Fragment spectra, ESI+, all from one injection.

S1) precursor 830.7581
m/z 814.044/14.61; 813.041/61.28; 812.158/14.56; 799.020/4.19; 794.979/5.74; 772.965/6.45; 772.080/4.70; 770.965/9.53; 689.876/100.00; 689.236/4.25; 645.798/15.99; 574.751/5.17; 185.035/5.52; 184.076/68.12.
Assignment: No confident match or formula. Observed at 68.1 min.

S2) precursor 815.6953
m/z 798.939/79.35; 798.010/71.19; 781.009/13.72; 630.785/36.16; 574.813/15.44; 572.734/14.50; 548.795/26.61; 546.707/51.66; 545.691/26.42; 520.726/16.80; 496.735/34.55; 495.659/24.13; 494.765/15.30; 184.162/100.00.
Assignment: Unknown. Observed at 68.2 min.

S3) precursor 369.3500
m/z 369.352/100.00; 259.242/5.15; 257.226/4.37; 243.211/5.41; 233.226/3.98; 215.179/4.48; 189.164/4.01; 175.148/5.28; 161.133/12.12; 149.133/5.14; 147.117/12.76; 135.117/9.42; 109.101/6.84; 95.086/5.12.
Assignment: Ion formula C27H45+; adduct and structure open. Estimated probability 1.00. Observed at 68.2 min.
Annotated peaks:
- 95.086: C7H11+
- 109.101: C8H13+
- 135.117: C10H15+
- 147.117: C11H15+
- 149.133: C11H17+
- 161.133: C12H17+
- 175.148: C13H19+ loss of C14H26
- 189.164: C14H21+ loss of C13H24
- 215.179: C16H23+ loss of C11H22
- 233.226: C17H29+ loss of C10H16
- 243.211: C18H27+ loss of C9H18
- 257.226: C19H29+ loss of C8H16
- 259.242: C19H31+ loss of C8H14
- 369.352: C27H45+ precursor

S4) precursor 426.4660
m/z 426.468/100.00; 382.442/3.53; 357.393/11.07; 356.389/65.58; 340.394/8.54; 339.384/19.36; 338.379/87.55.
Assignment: Ion formula C28H60NO+; adduct and structure open. Estimated probability 0.98. Observed at 68.4 min.
Annotated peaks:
- 338.379: C23H48N+ loss of C5H12O
- 340.394: C23H50N+ loss of C5H10O
- 356.389: C23H50NO+ loss of C5H10
- 382.442: C26H56N+ loss of C2H4O
- 426.468: C28H60NO+ precursor

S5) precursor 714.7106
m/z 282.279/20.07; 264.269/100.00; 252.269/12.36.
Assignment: Ion formula C48H92NO2+; adduct and structure open. Estimated probability 0.99. Observed at 68.6 min.
Annotated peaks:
- 252.269: C17H34N+
- 264.269: C18H34N+
- 282.279: C18H36NO+

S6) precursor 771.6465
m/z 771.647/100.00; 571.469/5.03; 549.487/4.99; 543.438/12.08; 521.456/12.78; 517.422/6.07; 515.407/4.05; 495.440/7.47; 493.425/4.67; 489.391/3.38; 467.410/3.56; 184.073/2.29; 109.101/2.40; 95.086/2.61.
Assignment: Tentative composition C47H88NaO6+. Observed at 68.9 min.
Annotated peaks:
- 95.086: C7H11+
- 109.101: C8H13+
- 184.073: C9H12O4+•
- 515.407: C31H56NaO4+
- 543.438: C33H60NaO4+
- 571.469: C35H64NaO4+
- 771.647: C47H88NaO6+ precursor

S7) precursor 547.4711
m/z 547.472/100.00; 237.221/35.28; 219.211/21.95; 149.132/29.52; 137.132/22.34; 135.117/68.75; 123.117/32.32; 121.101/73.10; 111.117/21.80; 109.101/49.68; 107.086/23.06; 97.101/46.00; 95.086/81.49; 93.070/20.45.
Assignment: Ion formula C35H63O4+; adduct and structure open. Estimated probability 0.97. Observed at 69.0 min.
Annotated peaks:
- 93.070: C7H9+
- 95.086: C7H11+
- 97.101: C7H13+
- 107.086: C8H11+
- 109.101: C8H13+
- 111.117: C8H15+
- 121.101: C9H13+
- 123.117: C9H15+
- 135.117: C10H15+
- 137.132: C10H17+
- 149.132: C11H17+
- 219.211: C16H27+
- 237.221: C16H29O+
- 547.472: C35H63O4+ precursor

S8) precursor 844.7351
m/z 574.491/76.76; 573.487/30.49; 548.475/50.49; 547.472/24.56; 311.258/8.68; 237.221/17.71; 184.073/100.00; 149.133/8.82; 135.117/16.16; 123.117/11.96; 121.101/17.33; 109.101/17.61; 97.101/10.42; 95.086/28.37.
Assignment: triacylglycerol; TG 50:4; C53H94O6; [M+NH4]+. Observed at 69.2 min.
Annotated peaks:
- 95.086: C7H11+
- 97.101: C7H13+
- 109.101: C8H13+
- 121.101: C9H13+
- 123.117: C9H15+
- 135.117: C10H15+
- 149.133: C11H17+
- 237.221: C16H29O+
- 311.258: C19H35O3+
- 547.472: C35H63O4+
- 573.487: C37H65O4+

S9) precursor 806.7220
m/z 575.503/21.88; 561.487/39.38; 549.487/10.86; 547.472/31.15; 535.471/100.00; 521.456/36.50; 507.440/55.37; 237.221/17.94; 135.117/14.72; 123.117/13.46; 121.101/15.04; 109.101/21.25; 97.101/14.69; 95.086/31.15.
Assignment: Lipid: TG 47:2 (C50H92O6, [M+NH4]+). Observed at 69.4 min.
Annotated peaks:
- 95.086: C7H11+
- 97.101: C7H13+
- 109.101: C8H13+
- 121.101: C9H13+
- 123.117: C9H15+
- 135.117: C10H15+
- 237.221: C16H29O+
- 507.440: C32H59O4+
- 521.456: C33H61O4+
- 535.471: C34H63O4+
- 547.472: C35H63O4+
- 549.487: C35H65O4+
- 561.487: C36H65O4+
- 575.503: C37H67O4+

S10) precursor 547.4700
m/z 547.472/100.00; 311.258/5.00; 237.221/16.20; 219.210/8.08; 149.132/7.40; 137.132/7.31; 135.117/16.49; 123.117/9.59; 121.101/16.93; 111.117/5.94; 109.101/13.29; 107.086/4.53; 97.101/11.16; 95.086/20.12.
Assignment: Ion formula C35H63O4+; adduct and structure open. Estimated probability 0.97. Observed at 70.0 min.
Annotated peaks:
- 95.086: C7H11+
- 97.101: C7H13+
- 107.086: C8H11+
- 109.101: C8H13+
- 111.117: C8H15+
- 121.101: C9H13+
- 123.117: C9H15+
- 135.117: C10H15+
- 137.132: C10H17+
- 149.132: C11H17+
- 219.210: C16H27+
- 237.221: C16H29O+
- 311.258: C19H35O3+
- 547.472: C35H63O4+ precursor

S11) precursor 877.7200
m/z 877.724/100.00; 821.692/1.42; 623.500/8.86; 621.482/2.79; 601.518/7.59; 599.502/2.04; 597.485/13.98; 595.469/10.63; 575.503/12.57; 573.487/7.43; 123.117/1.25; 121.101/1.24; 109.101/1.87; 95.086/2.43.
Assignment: Ion C55H98NaO6+, likely [M+Na]+ of C55H98O6; structure open. Estimated probability 0.97. Observed at 70.2 min.
Annotated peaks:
- 95.086: C7H11+
- 109.101: C8H13+
- 121.101: C9H13+
- 123.117: C9H15+
- 621.482: C39H66NaO4+
- 877.724: C55H98NaO6+ precursor

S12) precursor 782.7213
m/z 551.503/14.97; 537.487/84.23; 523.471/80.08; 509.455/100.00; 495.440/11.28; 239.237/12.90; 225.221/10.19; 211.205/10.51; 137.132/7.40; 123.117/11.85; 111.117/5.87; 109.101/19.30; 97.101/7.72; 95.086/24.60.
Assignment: Lipid: TG 45:0 (C48H92O6, [M+NH4]+). Observed at 70.3 min.
Annotated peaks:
- 95.086: C7H11+
- 97.101: C7H13+
- 109.101: C8H13+
- 111.117: C8H15+
- 123.117: C9H15+
- 137.132: C10H17+
- 211.205: C14H27O+
- 225.221: C15H29O+
- 239.237: C16H31O+
- 495.440: C31H59O4+
- 509.455: C32H61O4+
- 523.471: C33H63O4+
- 537.487: C34H65O4+
- 551.503: C35H67O4+

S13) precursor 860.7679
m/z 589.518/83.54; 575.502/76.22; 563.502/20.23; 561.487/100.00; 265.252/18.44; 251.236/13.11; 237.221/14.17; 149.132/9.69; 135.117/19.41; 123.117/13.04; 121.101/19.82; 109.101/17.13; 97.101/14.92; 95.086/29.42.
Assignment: [M+NH4]+ of TG 51:3, C54H98O6 (rule-based lipid annotation). Observed at 70.3 min.
Annotated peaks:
- 95.086: C7H11+
- 97.101: C7H13+
- 109.101: C8H13+
- 121.101: C9H13+
- 123.117: C9H15+
- 135.117: C10H15+
- 149.132: C11H17+
- 237.221: C16H29O+
- 251.236: C17H31O+
- 265.252: C18H33O+
- 561.487: C36H65O4+
- 563.502: C36H67O4+
- 575.502: C37H67O4+
- 589.518: C38H69O4+

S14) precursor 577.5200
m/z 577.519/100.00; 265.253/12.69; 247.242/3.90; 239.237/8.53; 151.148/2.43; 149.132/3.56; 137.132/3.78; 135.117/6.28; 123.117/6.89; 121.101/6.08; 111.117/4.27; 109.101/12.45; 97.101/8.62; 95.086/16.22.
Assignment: Ion formula C37H69O4+; adduct and structure open. Likely class: Glycerolipids. Estimated probability 1.00. Observed at 70.5 min.
Annotated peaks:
- 95.086: C7H11+
- 97.101: C7H13+
- 109.101: C8H13+
- 111.117: C8H15+
- 121.101: C9H13+
- 123.117: C9H15+
- 135.117: C10H15+
- 137.132: C10H17+
- 149.132: C11H17+
- 151.148: C11H19+
- 239.237: C16H31O+
- 247.242: C18H31+
- 265.253: C18H33O+
- 577.519: C37H69O4+ precursor

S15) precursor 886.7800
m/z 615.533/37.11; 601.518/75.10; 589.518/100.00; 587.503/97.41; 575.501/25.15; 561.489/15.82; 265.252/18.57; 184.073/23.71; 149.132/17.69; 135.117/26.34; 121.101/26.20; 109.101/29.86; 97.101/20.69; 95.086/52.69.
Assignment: Level 3: TG 53:4 | C56H100O6 | [M+NH4]+. Only the total of carbons and double bonds is known. Observed at 70.5 min.
Annotated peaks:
- 95.086: C7H11+
- 97.101: C7H13+
- 109.101: C8H13+
- 121.101: C9H13+
- 135.117: C10H15+
- 149.132: C11H17+
- 265.252: C18H33O+
- 561.489: C36H65O4+
- 575.501: C37H67O4+
- 587.503: C38H67O4+
- 589.518: C38H69O4+
- 601.518: C39H69O4+
- 615.533: C40H71O4+

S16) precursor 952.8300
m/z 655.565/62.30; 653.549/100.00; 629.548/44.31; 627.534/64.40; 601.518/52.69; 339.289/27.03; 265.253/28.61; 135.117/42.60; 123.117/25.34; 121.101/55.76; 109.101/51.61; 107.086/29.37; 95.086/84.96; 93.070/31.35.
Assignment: Lipid: TG 58:6 (C61H106O6, [M+NH4]+). Observed at 71.2 min.
Annotated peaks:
- 93.070: C7H9+
- 95.086: C7H11+
- 107.086: C8H11+
- 109.101: C8H13+
- 121.101: C9H13+
- 123.117: C9H15+
- 135.117: C10H15+
- 265.253: C18H33O+
- 339.289: C21H39O3+
- 601.518: C39H69O4+
- 627.534: C41H71O4+
- 629.548: C41H73O4+
- 653.549: C43H73O4+
- 655.565: C43H75O4+

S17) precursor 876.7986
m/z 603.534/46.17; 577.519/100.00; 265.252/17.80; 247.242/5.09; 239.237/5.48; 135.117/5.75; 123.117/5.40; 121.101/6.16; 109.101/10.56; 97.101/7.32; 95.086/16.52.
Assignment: Level 3: TG 52:2 | C55H102O6 | [M+NH4]+. Observed at 71.4 min.
Annotated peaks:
- 95.086: C7H11+
- 97.101: C7H13+
- 109.101: C8H13+
- 121.101: C9H13+
- 123.117: C9H15+
- 135.117: C10H15+
- 239.237: C16H31O+
- 247.242: C18H31+
- 265.252: C18H33O+
- 577.519: C37H69O4+
- 603.534: C39H71O4+

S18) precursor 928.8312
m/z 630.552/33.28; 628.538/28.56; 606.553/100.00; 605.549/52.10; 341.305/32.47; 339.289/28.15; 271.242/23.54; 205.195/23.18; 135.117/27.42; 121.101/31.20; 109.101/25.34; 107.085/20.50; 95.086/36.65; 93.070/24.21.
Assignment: triacylglycerol; TG 56:4; C59H106O6; [M+NH4]+. Observed at 72.0 min.
Annotated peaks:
- 93.070: C7H9+
- 95.086: C7H11+
- 107.085: C8H11+
- 109.101: C8H13+
- 121.101: C9H13+
- 135.117: C10H15+
- 205.195: C15H25+
- 271.242: C20H31+
- 339.289: C21H39O3+
- 341.305: C21H41O3+
- 605.549: C39H73O4+

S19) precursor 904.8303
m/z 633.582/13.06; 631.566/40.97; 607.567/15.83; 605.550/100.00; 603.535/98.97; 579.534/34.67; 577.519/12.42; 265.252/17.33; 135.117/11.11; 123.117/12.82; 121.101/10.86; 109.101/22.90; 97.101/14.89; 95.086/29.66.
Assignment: Lipid: TG 54:2 (C57H106O6, [M+NH4]+). Observed at 72.4 min.
Annotated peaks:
- 95.086: C7H11+
- 97.101: C7H13+
- 109.101: C8H13+
- 121.101: C9H13+
- 123.117: C9H15+
- 135.117: C10H15+
- 265.252: C18H33O+
- 577.519: C37H69O4+
- 579.534: C37H71O4+
- 603.535: C39H71O4+
- 605.550: C39H73O4+
- 607.567: C39H75O4+
- 631.566: C41H75O4+
- 633.582: C41H77O4+

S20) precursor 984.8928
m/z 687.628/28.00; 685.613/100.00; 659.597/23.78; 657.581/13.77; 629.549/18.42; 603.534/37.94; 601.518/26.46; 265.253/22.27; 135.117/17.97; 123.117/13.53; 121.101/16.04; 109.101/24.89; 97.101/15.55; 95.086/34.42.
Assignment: Lipid: TG 60:4 (C63H114O6, [M+NH4]+). Observed at 72.8 min.
Annotated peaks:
- 95.086: C7H11+
- 97.101: C7H13+
- 109.101: C8H13+
- 121.101: C9H13+
- 123.117: C9H15+
- 135.117: C10H15+
- 265.253: C18H33O+
- 601.518: C39H69O4+
- 603.534: C39H71O4+
- 629.549: C41H73O4+
- 657.581: C43H77O4+
- 659.597: C43H79O4+
- 685.613: C45H81O4+
- 687.628: C45H83O4+

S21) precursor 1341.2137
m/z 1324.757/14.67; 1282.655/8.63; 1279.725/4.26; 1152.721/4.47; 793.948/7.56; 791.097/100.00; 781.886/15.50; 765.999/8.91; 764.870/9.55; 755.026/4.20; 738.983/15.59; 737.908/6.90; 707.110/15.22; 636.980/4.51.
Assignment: Not annotated. Observed at 72.9 min.

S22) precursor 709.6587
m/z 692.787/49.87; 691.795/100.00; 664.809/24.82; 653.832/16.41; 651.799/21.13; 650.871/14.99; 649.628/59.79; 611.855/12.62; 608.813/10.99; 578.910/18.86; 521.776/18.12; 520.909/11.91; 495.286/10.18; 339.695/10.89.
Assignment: Not annotated. Observed at 73.5 min.

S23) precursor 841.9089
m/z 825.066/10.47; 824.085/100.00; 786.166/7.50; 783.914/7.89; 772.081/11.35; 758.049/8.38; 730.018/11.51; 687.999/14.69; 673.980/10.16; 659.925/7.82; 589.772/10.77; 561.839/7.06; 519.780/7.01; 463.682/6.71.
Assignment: Not annotated. Observed at 74.6 min.

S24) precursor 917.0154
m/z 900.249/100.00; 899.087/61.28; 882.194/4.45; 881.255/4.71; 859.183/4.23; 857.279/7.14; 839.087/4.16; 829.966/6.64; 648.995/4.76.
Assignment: Not annotated. Observed at 75.3 min.

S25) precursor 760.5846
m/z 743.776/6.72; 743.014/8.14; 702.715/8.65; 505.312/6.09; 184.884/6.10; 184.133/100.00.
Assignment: Ion formula C42H83NO8P+; adduct and structure open. Estimated probability 0.98. Observed at 78.1 min.
Annotated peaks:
- 184.133: C10H18NO2+

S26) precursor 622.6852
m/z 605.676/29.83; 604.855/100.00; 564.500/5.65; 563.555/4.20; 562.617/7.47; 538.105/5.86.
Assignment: No confident match or formula. Observed at 78.2 min.

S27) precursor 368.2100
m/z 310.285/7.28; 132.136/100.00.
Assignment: No confident match or formula. Observed at 78.8 min.

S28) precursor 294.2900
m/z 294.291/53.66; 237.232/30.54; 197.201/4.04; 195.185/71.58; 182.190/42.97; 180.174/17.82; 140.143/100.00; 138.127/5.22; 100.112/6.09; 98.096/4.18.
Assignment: Ion C18H36N3+, likely [M+H]+ of C18H35N3; structure open. Estimated probability 0.87. Observed at 79.3 min.
Annotated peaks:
- 98.096: C6H12N+ loss of C12H24N2
- 100.112: C6H14N+ loss of C12H22N2
- 138.127: C9H16N+ loss of C9H20N2
- 140.143: C9H18N+ loss of C9H18N2
- 180.174: C12H22N+ loss of C6H14N2
- 182.190: C12H24N+ loss of C6H12N2
- 195.185: C12H23N2+ loss of C6H13N
- 197.201: C12H25N2+ loss of C6H11N
- 237.232: C15H29N2+ loss of C3H7N
- 294.291: C18H36N3+ precursor

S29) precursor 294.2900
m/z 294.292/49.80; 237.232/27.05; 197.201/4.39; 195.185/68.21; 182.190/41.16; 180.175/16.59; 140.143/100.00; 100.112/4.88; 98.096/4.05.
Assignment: Ion C18H36N3+, likely [M+H]+ of C18H35N3; structure open. Estimated probability 0.87. Observed at 80.6 min.
Annotated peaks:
- 98.096: C6H12N+ loss of C12H24N2
- 100.112: C6H14N+ loss of C12H22N2
- 140.143: C9H18N+ loss of C9H18N2
- 180.175: C12H22N+ loss of C6H14N2
- 182.190: C12H24N+ loss of C6H12N2
- 195.185: C12H23N2+ loss of C6H13N
- 197.201: C12H25N2+ loss of C6H11N
- 237.232: C15H29N2+ loss of C3H7N
- 294.292: C18H36N3+ precursor

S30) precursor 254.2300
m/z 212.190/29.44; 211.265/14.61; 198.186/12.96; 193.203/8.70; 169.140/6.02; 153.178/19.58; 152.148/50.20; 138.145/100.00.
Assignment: Unassigned. Observed at 81.2 min.

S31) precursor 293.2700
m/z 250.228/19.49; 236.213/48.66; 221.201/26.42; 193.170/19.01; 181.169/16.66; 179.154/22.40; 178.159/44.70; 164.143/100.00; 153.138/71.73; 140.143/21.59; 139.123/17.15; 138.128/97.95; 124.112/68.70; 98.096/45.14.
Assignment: Ion C17H33N4+, likely [M+H]+ of C17H32N4; structure open. Estimated probability 0.94. Observed at 82.3 min.
Annotated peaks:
- 98.096: C6H12N+ loss of C11H21N3
- 124.112: C8H14N+ loss of C9H19N3
- 138.128: C9H16N+ loss of C8H17N3
- 139.123: C8H15N2+ loss of C9H18N2
- 140.143: C9H18N+ loss of C8H15N3
- 153.138: C9H17N2+ loss of C8H16N2
- 164.143: C11H18N+ loss of C6H15N3
- 178.159: C12H20N+ loss of C5H13N3
- 179.154: C11H19N2+ loss of C6H14N2
- 181.169: C11H21N2+ loss of C6H12N2
- 193.170: C12H21N2+ loss of C5H12N2
- 221.201: C14H25N2+ loss of C3H8N2
- 236.213: C14H26N3+ loss of C3H7N
- 250.228: C15H28N3+ loss of C2H5N

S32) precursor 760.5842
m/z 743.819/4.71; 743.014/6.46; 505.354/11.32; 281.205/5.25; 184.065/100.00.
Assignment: Ion formula C42H83NO8P+; adduct and structure open. Estimated probability 0.97. Observed at 82.4 min.

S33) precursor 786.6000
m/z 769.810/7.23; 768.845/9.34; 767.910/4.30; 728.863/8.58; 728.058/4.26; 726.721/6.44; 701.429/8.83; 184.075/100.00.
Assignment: PC 36:2, C44H84NO8P, [M+H]+; phosphatidylcholine by its class-specific fragments. Observed at 82.7 min.
Annotated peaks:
- 184.075: C12H10NO+

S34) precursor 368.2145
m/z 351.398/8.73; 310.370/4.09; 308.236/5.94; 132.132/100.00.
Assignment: Unassigned. Observed at 84.1 min.

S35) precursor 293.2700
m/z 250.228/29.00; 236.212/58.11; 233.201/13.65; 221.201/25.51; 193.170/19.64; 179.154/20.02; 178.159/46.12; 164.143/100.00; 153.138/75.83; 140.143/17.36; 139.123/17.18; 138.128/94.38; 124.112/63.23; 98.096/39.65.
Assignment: Ion C17H33N4+, likely [M+H]+ of C17H32N4; structure open. Estimated probability 0.94. Observed at 86.9 min.
Annotated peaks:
- 98.096: C6H12N+ loss of C11H21N3
- 124.112: C8H14N+ loss of C9H19N3
- 138.128: C9H16N+ loss of C8H17N3
- 139.123: C8H15N2+ loss of C9H18N2
- 140.143: C9H18N+ loss of C8H15N3
- 153.138: C9H17N2+ loss of C8H16N2
- 164.143: C11H18N+ loss of C6H15N3
- 178.159: C12H20N+ loss of C5H13N3
- 179.154: C11H19N2+ loss of C6H14N2
- 193.170: C12H21N2+ loss of C5H12N2
- 221.201: C14H25N2+ loss of C3H8N2
- 233.201: C15H25N2+ loss of C2H8N2
- 236.212: C14H26N3+ loss of C3H7N
- 250.228: C15H28N3+ loss of C2H5N

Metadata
Source: Homo sapiens
Acquired on: LTQ Orbitrap Velos
Treatment: mock infection
Time: 24 h
Material: primary human airway epithelial cells
Method: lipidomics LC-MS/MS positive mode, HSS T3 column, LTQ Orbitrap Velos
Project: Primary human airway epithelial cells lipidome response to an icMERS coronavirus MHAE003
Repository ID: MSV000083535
